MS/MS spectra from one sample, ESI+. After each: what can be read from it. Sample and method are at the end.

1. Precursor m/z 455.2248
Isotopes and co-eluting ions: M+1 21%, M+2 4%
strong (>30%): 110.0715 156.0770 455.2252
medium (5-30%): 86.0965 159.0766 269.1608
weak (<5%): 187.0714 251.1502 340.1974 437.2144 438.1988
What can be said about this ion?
Ion C19H31N6O7+, likely [M+H]+ of C19H30N6O7; structure open. Estimated probability 0.98. Retention time: 364 s. Collision energy 32.
Assigned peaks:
  86.0965: C5H12N+
  110.0715: C5H8N3+
  156.0770: C6H10N3O2+
  159.0766: C6H11N2O3+
  187.0714: C7H11N2O4+
  269.1608: C12H21N4O3+ loss of C7H10N2O4
  455.2252: precursor
Chance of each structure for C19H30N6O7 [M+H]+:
  0.12 CCC(C)C(NC(=O)CNC(=O)C(N)CCC(=O)O)C(=O)NC(Cc1cnc[nH]1)C(=O)O (in silico)
  0.04 CC(C)CC(NC(=O)CNC(=O)C(N)CCC(=O)O)C(=O)NC(Cc1cnc[nH]1)C(=O)O (in silico)
  0.84 not listed

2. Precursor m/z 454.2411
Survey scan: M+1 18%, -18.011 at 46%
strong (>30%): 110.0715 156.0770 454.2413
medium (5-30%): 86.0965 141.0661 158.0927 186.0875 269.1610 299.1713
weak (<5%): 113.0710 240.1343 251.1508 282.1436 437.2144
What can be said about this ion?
Ion C19H32N7O6+, likely [M+H]+ of C19H31N7O6; structure open. Estimated probability 1.00. Retention time: 366 s. Collision energy 32.
Assigned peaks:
  86.0965: C5H12N+
  110.0715: C5H8N3+
  141.0661: C6H9N2O2+
  156.0770: C6H10N3O2+
  158.0927: C6H12N3O2+
  186.0875: C7H12N3O3+
  269.1610: C12H21N4O3+ loss of C7H11N3O3
  299.1713: C13H23N4O4+ loss of C6H9N3O2
  437.2144: C19H29N6O6+ loss of NH3
  454.2413: precursor
Chance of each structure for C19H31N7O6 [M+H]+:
  0.13 CC(C)CC(NC(=O)C(C)NC(=O)C(N)CC(N)=O)C(=O)NC(Cc1cnc[nH]1)C(=O)O (in silico)
  0.87 not listed

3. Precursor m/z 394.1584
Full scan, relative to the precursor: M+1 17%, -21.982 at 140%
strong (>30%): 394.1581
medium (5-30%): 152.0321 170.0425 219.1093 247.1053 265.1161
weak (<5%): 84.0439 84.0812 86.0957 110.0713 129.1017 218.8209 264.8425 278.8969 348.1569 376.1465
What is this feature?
Ion C16H25N3NaO7+, likely [M+Na]+ of C16H25N3O7; structure open. Estimated probability 0.96. Retention time: 344 s. Collision energy 32.
Assigned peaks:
  84.0439: C4H6NO+
  84.0812: C5H10N+
  110.0713: C5H8N3+
  129.1017: C6H13N2O+
  152.0321: C5H7NNaO3+
  170.0425: C5H9NNaO4+
  247.1053: C11H16N2NaO3+ loss of C5H9NO4
  265.1161: C11H18N2NaO4+ loss of C5H7NO3
  394.1581: precursor
Chance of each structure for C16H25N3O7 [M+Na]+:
  0.14 CCC(C)C(NC(=O)C1CCC(=O)N1)C(=O)NC(CCC(=O)O)C(=O)O (in silico)
  0.06 CC(C)CC(NC(=O)C1CCC(=O)N1)C(=O)NC(CCC(=O)O)C(=O)O (in silico)
  0.80 not listed

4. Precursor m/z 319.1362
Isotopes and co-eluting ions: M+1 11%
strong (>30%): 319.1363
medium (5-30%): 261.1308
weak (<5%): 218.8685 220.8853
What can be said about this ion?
The ion is C12H24NaO8+. Estimated probability 0.97. Retention time: 351 s. Collision energy 32.
Assigned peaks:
  261.1308: C10H22NaO6+ loss of C2H2O2
  319.1363: precursor

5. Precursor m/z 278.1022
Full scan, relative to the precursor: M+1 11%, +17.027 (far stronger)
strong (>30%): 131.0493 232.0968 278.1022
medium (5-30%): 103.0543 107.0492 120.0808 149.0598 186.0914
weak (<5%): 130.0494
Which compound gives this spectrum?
Ion C14H16NO5+, likely [M+H]+ of C14H15NO5; structure open. Estimated probability 0.86. Retention time: 335 s. Collision energy 32.
Assigned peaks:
  103.0543: C8H7+ loss of C6H9NO5
  107.0492: C7H7O+ loss of C7H9NO4
  120.0808: C8H10N+ loss of C6H6O5
  131.0493: C9H7O+ loss of C5H9NO4
  149.0598: C9H9O2+ loss of C5H7NO3
  186.0914: C12H12NO+ loss of C2H4O4
  232.0968: C13H14NO3+ loss of CH2O2
  278.1022: precursor
Chance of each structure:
  0.17 O=C(O)C1CCC(=O)N1C(Cc1ccccc1)C(=O)O as [M+H]+ (in silico)
  0.07 2-[[(1R)-1-carboxy-2-phenylethyl]amino]pentanedioic acid, O=C(O)CCC(NC(Cc1ccccc1)C(=O)O)C(=O)O as [M+H-H2O]+
  0.05 O=C(O)C1CC(=O)N(C(Cc2ccccc2)C(=O)O)C1 as [M+H]+
  0.04 CC(=CC(=O)O)C(=O)NC(Cc1ccccc1)C(=O)O as [M+H]+
  0.67 not listed

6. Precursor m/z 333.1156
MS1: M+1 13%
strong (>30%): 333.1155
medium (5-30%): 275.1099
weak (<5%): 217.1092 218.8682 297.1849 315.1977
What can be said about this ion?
The ion is C12H22NaO9+. Estimated probability 0.91. Retention time: 349 s. Collision energy 32.
Assigned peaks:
  275.1099: C10H20NaO7+ loss of C2H2O2
  333.1155: precursor

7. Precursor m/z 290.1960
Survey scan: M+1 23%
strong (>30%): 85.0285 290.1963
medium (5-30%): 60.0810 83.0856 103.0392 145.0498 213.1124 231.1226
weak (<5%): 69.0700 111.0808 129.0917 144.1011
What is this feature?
CAR 7:0;O, C14H27NO5, [M+H]+; acylcarnitine by its class-specific fragments. Retention time: 345 s. Collision energy 32.
Assigned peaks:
  60.0810: C3H10N+
  83.0856: C6H11+
  85.0285: C4H5O2+
  103.0392: C4H7O3+ loss of C10H21NO2
  111.0808: C7H11O+ loss of C7H17NO4
  129.0917: C7H13O2+ loss of C7H15NO3
  144.1011: C7H14NO2+ loss of C7H14O3
  145.0498: C6H9O4+ loss of C8H19NO
  213.1124: C11H17O4+ loss of C3H11NO
  231.1226: C11H19O5+ loss of C3H9N
  290.1963: precursor

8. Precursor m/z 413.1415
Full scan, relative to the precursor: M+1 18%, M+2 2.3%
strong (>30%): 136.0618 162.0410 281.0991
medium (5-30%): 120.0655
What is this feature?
C15H20N6O8, seen as [M+H]+. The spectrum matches N6-Threonylcarbamoyladenosine, CC(O)C(NC(=O)Nc1ncnc2c1ncn2C1OC(CO)C(O)C1O)C(=O)O (MSI level 2). Retention time: 343 s. Collision energy 32.
Assigned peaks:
  120.0655: C4H10NO3+ (*NC(C(=O)O)C(C)O)
  136.0618: C5H6N5+ protonated adenine
  162.0410: C6H4N5O+
  281.0991: C10H13N6O4+ (*n1cnc2c(NC(=O)NC(C(=O)O)C(C)O)ncnc21)

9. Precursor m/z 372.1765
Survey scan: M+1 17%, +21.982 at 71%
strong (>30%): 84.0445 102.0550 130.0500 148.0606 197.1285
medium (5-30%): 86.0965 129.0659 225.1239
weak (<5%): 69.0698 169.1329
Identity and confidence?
Ion C16H26N3O7+, likely [M+H]+ of C16H25N3O7; structure open. Estimated probability 0.93. Retention time: 344 s. Collision energy 32.
Assigned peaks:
  84.0445: C4H6NO+
  86.0965: C5H12N+
  102.0550: C4H8NO2+
  129.0659: C5H9N2O2+
  130.0500: C5H8NO3+
  148.0606: C5H10NO4+
  197.1285: C10H17N2O2+ loss of C6H9NO5
  225.1239: C11H17N2O3+ loss of C5H9NO4
Chance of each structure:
  0.15 CC(C)CC(NC(=O)C1CCC(=O)N1)C(=O)NC(CCC(=O)O)C(=O)O as [M+H]+ (in silico)
  0.10 Glu-Leu-Glu, CC(C)CC(NC(=O)C(N)CCC(=O)O)C(=O)NC(CCC(=O)O)C(=O)O as [M+H-H2O]+
  0.75 not listed

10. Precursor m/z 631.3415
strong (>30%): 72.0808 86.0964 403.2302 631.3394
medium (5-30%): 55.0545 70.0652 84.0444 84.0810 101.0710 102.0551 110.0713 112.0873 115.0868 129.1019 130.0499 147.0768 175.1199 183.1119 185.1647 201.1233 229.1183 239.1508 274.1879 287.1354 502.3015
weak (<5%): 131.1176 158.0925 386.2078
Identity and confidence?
Ion C26H47N8O10+, likely [M+H]+ of C26H46N8O10; structure open. Estimated probability 0.97. Retention time: 338 s. Collision energy 32.
Assigned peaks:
  55.0545: C4H7+
  70.0652: C4H8N+
  72.0808: C4H10N+
  84.0444: C4H6NO+
  84.0810: C5H10N+
  86.0964: C5H12N+
  101.0710: C4H9N2O+
  102.0551: C4H8NO2+
  110.0713: C5H8N3+
  112.0873: C5H10N3+
  115.0868: C5H11N2O+
  129.1019: C6H13N2O+
  130.0499: C5H8NO3+
  131.1176: C6H15N2O+
  147.0768: C5H11N2O3+
  158.0925: C6H12N3O2+
  175.1199: C6H15N4O2+
  183.1119: C7H13N5O+•
  185.1647: C10H21N2O+
  201.1233: C9H17N2O3+
  229.1183: C10H17N2O4+
  239.1508: C11H19N4O2+
  274.1879: C11H24N5O3+
  287.1354: C11H19N4O5+
  631.3394: precursor
Chance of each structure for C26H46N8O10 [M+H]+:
  0.11 CC(C)C(NC(=O)C(N)CCC(=O)O)C(=O)NC(C(=O)NC(CCCNC(=N)N)C(=O)NC(CCC(=O)O)C(=O)O)C(C)C (in silico)
  0.89 not listed

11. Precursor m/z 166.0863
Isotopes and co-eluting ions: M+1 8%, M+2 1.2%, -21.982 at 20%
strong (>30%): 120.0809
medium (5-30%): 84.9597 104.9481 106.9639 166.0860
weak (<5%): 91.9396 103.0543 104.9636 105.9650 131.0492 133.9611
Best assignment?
The ion is C9H12NO2+. Estimated probability 1.00. Retention time: 336 s. Collision energy 32.
Assigned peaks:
  120.0809: C8H10N+ loss of CH2O2
  166.0860: precursor

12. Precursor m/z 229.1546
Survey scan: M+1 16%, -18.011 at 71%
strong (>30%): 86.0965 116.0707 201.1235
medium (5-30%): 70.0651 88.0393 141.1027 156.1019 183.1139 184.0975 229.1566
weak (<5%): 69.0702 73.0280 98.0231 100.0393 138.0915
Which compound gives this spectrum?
Ion C11H21N2O3+, likely [M+H]+ of C11H20N2O3; structure open. Class: Carboxylic acids and derivatives. Estimated probability 0.92. Retention time: 363 s. Collision energy 32.
Assigned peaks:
  70.0651: C4H8N+ loss of C7H13NO3
  86.0965: C5H12N+ loss of C6H9NO3
  88.0393: C3H6NO2+ loss of C8H15NO
  116.0707: C5H10NO2+ loss of C6H11NO
  138.0915: C8H12NO+ loss of C3H9NO2
  141.1027: C7H13N2O+ loss of C4H8O2
  156.1019: C8H14NO2+ loss of C3H7NO
  183.1139: C9H15N2O2+ loss of C2H6O
  184.0975: C9H14NO3+ loss of C2H7N
  201.1235: C9H17N2O3+ loss of C2H4
  229.1566: precursor

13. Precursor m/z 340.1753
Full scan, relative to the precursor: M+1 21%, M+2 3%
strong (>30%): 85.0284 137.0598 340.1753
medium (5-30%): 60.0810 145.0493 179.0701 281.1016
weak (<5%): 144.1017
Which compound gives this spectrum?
The ion is C17H26NO6+. Class: Fatty Acyls. Estimated probability 0.99. Retention time: 337 s. Collision energy 32.
Assigned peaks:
  60.0810: C3H10N+
  85.0284: C4H5O2+
  137.0598: C8H9O2+
  144.1017: C7H14NO2+ loss of C10H12O4
  145.0493: C6H9O4+ loss of C11H17NO2
  179.0701: C10H11O3+ loss of C7H15NO3
  281.1016: C14H17O6+ loss of C3H9N
  340.1753: precursor

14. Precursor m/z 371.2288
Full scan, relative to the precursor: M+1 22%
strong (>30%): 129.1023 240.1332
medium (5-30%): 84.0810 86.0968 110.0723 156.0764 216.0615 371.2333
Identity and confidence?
The ion is C17H31N4O5+. Estimated probability 1.00. Retention time: 336 s. Collision energy 32.
Assigned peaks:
  84.0810: C5H10N+
  86.0968: C5H12N+
  129.1023: C6H13N2O+
  156.0764: C6H10N3O2+
  216.0615: C7H10N3O5+ loss of C10H21N
  371.2333: precursor
Chance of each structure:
  0.06 Glu-Lys-Leu, CC(C)CC(NC(=O)C(CCCCN)NC(=O)C(N)CCC(=O)O)C(=O)O as [M+H-H2O]+
  0.04 CC(C)CC(NC(=O)C(CCCCN)NC(=O)C1CCC(=O)N1)C(=O)O as [M+H]+ (in silico)
  0.04 Glu-Lys-Ile, CCC(C)C(NC(=O)C(CCCCN)NC(=O)C(N)CCC(=O)O)C(=O)O as [M+H-H2O]+
  0.86 not listed

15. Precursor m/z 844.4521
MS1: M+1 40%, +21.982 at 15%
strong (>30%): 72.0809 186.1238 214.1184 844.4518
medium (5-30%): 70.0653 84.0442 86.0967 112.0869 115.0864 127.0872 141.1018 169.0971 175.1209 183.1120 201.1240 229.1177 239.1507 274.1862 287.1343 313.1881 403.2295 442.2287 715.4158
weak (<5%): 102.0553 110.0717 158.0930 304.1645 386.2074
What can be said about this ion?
Ion C35H62N11O13+, likely [M+H]+ of C35H61N11O13; structure open. Estimated probability 0.93. Retention time: 338 s. Collision energy 32.
Assigned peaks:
  70.0653: C4H8N+
  72.0809: C4H10N+
  84.0442: C4H6NO+
  86.0967: C5H12N+
  102.0553: C4H8NO2+
  110.0717: C5H8N3+
  112.0869: C5H10N3+
  115.0864: C5H11N2O+
  127.0872: C6H11N2O+
  141.1018: C7H13N2O+
  158.0930: C6H12N3O2+
  169.0971: C8H13N2O2+
  186.1238: C8H16N3O2+
  201.1240: C9H17N2O3+
  214.1184: C9H16N3O3+
  229.1177: C10H17N2O4+
  239.1507: C11H19N4O2+
  386.2074: C21H28N3O4+
  844.4518: precursor
Chance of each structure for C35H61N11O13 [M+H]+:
  0.13 CC(C)C(NC(=O)C(N)CC(N)=O)C(=O)NC(C(=O)NC(CCC(=O)O)C(=O)NC(C(=O)NC(CCCNC(=N)N)C(=O)NC(CCC(=O)O)C(=O)O)C(C)C)C(C)C (in silico)
  0.87 not listed

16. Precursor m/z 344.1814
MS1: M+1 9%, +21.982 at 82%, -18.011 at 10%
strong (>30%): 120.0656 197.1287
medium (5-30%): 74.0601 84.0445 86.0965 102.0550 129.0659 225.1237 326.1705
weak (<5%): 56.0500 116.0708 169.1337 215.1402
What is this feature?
The ion is C15H26N3O6+. Estimated probability 1.00. Retention time: 346 s. Collision energy 32.
Assigned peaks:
  56.0500: C3H6N+
  74.0601: C3H8NO+
  84.0445: C4H6NO+
  86.0965: C5H12N+
  102.0550: C4H8NO2+
  120.0656: C4H10NO3+
  129.0659: C5H9N2O2+
  197.1287: C10H17N2O2+ loss of C5H9NO4
  225.1237: C11H17N2O3+ loss of C4H9NO3
  326.1705: C15H24N3O5+ loss of H2O

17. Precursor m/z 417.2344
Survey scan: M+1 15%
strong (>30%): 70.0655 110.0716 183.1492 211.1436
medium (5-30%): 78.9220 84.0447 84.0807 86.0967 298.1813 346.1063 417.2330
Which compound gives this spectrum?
Ion C18H33N4O7+, likely [M+H]+ of C18H32N4O7; structure open. Estimated probability 0.98. Retention time: 342 s. Collision energy 32.
Assigned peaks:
  70.0655: C4H8N+
  84.0447: C4H6NO+
  84.0807: C5H10N+
  86.0967: C5H12N+
  110.0716: C5H8N3+
  183.1492: C10H19N2O+
  211.1436: C11H19N2O2+
  417.2330: precursor
Chance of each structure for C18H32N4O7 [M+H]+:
  0.12 CC(C)CC(NC(=O)C1CCCN1)C(=O)NC(CO)C(=O)NC(C(=O)O)C(C)O (in silico)
  0.06 CCC(C)C(NC(=O)C1CCCN1)C(=O)NC(CO)C(=O)NC(C(=O)O)C(C)O (in silico)
  0.82 not listed

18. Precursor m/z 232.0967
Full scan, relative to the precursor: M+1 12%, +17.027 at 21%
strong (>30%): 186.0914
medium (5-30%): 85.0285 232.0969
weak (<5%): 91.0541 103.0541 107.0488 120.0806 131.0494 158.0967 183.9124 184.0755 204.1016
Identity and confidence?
The ion is C13H14NO3+. Estimated probability 0.99. Retention time: 335 s. Collision energy 32.
Assigned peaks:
  85.0285: C4H5O2+ loss of C9H9NO
  103.0541: C8H7+ loss of C5H7NO3
  120.0806: C8H10N+ loss of C5H4O3
  186.0914: C12H12NO+ loss of CH2O2
  232.0969: precursor

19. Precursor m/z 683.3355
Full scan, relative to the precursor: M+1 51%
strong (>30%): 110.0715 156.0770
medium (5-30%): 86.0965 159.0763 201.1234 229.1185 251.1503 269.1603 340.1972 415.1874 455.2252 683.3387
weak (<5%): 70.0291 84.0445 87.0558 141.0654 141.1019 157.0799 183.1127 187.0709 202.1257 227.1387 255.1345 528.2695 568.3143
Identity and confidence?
Ion C29H47N8O11+, likely [M+H]+ of C29H46N8O11; structure open. Class: Polypeptides. Estimated probability 0.93. Retention time: 364 s. Collision energy 32.
Assigned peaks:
  84.0445: C4H6NO+
  86.0965: C5H12N+
  110.0715: C5H8N3+
  156.0770: C6H10N3O2+
  159.0763: C6H11N2O3+
  201.1234: C9H17N2O3+
  227.1387: C11H19N2O3+
  229.1185: C10H17N2O4+
  251.1503: C12H19N4O2+
  415.1874: C22H27N2O6+
  683.3387: precursor

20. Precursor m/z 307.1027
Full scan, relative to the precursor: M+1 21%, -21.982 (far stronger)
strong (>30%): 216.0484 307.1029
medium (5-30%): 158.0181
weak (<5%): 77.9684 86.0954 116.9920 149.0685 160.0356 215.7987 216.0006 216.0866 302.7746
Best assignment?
No annotation. Retention time: 363 s. Collision energy 32.

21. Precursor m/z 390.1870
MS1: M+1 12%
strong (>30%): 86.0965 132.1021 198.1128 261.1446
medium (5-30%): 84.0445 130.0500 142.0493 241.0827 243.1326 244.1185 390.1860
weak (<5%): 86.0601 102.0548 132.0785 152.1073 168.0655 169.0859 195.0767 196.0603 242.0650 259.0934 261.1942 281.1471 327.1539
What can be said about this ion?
Ion C16H28N3O8+, likely [M+H]+ of C16H27N3O8; structure open. Estimated probability 0.99. Retention time: 349 s. Collision energy 32.
Assigned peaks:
  84.0445: C4H6NO+
  86.0601: C4H8NO+
  86.0965: C5H12N+
  130.0500: C5H8NO3+
  132.1021: C6H14NO2+
  142.0493: C6H8NO3+
  168.0655: C8H10NO3+
  198.1128: C10H16NO3+ loss of C6H12N2O5
  241.0827: C10H13N2O5+ loss of C6H15NO3
  244.1185: C11H18NO5+ loss of C5H10N2O3
  261.1446: C11H21N2O5+ loss of C5H7NO3
  390.1860: precursor
Chance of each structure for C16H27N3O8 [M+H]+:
  0.19 CC(C)CC(NC(=O)CCC(NC(=O)CCC(N)C(=O)O)C(=O)O)C(=O)O (in silico)
  0.81 not listed

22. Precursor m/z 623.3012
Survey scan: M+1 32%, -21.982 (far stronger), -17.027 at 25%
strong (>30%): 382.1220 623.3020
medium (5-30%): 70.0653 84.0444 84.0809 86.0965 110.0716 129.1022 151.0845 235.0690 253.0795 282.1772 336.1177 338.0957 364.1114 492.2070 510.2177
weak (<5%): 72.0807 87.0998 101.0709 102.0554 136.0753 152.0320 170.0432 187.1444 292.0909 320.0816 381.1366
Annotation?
Ion C26H44N6NaO10+, likely [M+Na]+ of C26H44N6O10; structure open. Estimated probability 0.94. Retention time: 357 s. Collision energy 32.
Assigned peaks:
  70.0653: C4H8N+
  72.0807: C4H10N+
  84.0444: C4H6NO+
  84.0809: C5H10N+
  86.0965: C5H12N+
  101.0709: C4H9N2O+
  102.0554: C4H8NO2+
  110.0716: C5H8N3+
  129.1022: C6H13N2O+
  136.0753: C8H10NO+
  151.0845: C6H12N2NaO+
  152.0320: C5H7NNaO3+
  187.1444: C9H19N2O2+
  235.0690: C9H12N2NaO4+
  253.0795: C9H14N2NaO5+
  282.1772: C9H24N5O5+
  292.0909: C11H15N3NaO5+
  336.1177: C13H19N3NaO6+
  381.1366: C11H21N6O9+
  492.2070: C20H31N5NaO8+ loss of C6H13NO2
  510.2177: C20H33N5NaO9+ loss of C6H11NO
  623.3020: precursor

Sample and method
Organism or sample type: Homo sapiens
Mass spectrometer: Thermo Q Exactive HF-X Orbitrap
Run details: birth outcome: Live birth; material: seminal plasma; clinical group: normal semen quality; seminal quality: NSQ; chromatography: Reversed phase; Acquity UPLC HSS T3 C18 (100 x 2.1mm, 1.8um)
Dataset: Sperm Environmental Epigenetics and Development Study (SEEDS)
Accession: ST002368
